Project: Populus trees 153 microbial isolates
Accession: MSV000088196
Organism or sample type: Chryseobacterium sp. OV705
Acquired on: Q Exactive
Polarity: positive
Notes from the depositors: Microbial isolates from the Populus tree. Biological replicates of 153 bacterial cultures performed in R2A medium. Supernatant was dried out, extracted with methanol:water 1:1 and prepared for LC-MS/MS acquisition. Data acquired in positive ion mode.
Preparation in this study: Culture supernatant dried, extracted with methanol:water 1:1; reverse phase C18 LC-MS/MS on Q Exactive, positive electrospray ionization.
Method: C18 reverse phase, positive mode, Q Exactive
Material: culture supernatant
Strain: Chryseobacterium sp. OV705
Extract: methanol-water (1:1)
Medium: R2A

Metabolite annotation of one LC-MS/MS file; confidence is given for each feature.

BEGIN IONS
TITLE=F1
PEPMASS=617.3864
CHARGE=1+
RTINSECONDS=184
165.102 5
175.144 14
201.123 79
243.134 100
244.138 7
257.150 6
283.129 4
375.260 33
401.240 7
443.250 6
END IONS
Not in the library, but it fragments like deferoxamine (CC(=O)N(O)CCCCCNC(=O)CCC(=O)N(O)CCCCCNC(=O)CCC(=O)N(O)CCCCCN) offset by +56.0262 = +C3H4O. Likely C28H52N6O9, observed as [M+H]+. The formula is firmer than the structure.
Annotated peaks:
165.102 C9H13N2O+
175.144 C8H19N2O2+
201.123 C9H17N2O3+
243.134 C11H19N2O4+
257.150 C12H21N2O4+
283.129 C13H19N2O5+
375.260 C17H35N4O5+
401.240 C18H33N4O6+
443.250 C20H35N4O7+

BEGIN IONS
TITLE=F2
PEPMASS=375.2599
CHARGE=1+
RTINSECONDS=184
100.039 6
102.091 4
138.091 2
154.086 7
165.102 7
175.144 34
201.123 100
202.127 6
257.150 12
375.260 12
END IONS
Ion C17H35N4O5+, likely [M+H]+ of C17H34N4O5; structure open.
Annotated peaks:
100.039 C4H6NO2+
102.091 C5H12NO+
154.086 C8H12NO2+
165.102 C9H13N2O+
175.144 C8H19N2O2+
201.123 C9H17N2O3+
257.150 C12H21N2O4+
375.260 precursor
Candidates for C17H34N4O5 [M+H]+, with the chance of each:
CCC(=O)N(O)CCCCCNC(=O)CCC(=O)N(O)CCCCCN (in silico) (0.19)
none of these (0.81)

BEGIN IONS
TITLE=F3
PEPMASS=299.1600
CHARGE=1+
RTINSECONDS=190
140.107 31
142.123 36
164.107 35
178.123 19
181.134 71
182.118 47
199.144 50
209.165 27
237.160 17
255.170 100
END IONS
Composition C14H23N2O5+; not identified further.
Annotated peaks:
140.107 C8H14NO+
142.123 C8H16NO+
164.107 C10H14NO+
178.123 C11H16NO+
181.134 C10H17N2O+
182.118 C10H16NO2+
199.144 C10H19N2O2+
209.165 C12H21N2O+
237.160 C13H21N2O2+
255.170 C13H23N2O3+

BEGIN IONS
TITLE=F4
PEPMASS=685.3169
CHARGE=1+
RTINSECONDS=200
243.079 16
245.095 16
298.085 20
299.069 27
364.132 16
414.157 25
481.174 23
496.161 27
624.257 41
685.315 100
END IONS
C32H40F3N10O4+ fits the precursor and fragments; [M+H]+ of C32H39F3N10O4. Structure not assigned.
Annotated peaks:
245.095 C11H10FN6+
624.257 C31H33F3N7O4+
685.315 precursor

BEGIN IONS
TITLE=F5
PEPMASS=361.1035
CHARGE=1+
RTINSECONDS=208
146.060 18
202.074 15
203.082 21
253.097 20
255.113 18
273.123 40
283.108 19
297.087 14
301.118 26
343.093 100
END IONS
Composition C17H17N2O7+; not identified further.
Annotated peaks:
146.060 C9H8NO+
202.074 C11H10N2O2+•
203.082 C11H11N2O2+
253.097 C15H13N2O2+
255.113 C15H15N2O2+
273.123 C15H17N2O3+
283.108 C16H15N2O3+
297.087 C16H13N2O4+
343.093 C17H15N2O6+

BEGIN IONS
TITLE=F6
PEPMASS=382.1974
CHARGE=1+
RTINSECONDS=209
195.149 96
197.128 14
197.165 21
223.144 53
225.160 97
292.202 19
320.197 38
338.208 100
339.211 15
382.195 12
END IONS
Ion formula probably C18H28N3O6+. This ion alone may not settle the call.
Annotated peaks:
195.149 C11H19N2O+
197.128 C10H17N2O2+
197.165 C11H21N2O+
223.144 C12H19N2O2+
225.160 C12H21N2O2+
292.202 C16H26N3O2+
320.197 C17H26N3O3+
338.208 C17H28N3O4+
382.195 precursor

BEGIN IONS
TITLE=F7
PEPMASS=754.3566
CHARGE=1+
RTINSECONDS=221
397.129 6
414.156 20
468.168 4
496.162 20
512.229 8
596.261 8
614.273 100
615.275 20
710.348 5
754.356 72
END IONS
Unassigned.

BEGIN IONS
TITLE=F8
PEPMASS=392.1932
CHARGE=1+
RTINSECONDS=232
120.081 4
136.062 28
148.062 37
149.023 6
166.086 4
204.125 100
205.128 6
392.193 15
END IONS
Ion C18H26N5O5+, likely [M+H]+ of C18H25N5O5; structure open. Likely class: Purine nucleosides.
Annotated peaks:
136.062 C5H6N5+
148.062 C6H6N5+
149.023 C8H5O3+
204.125 C10H14N5+
392.193 precursor
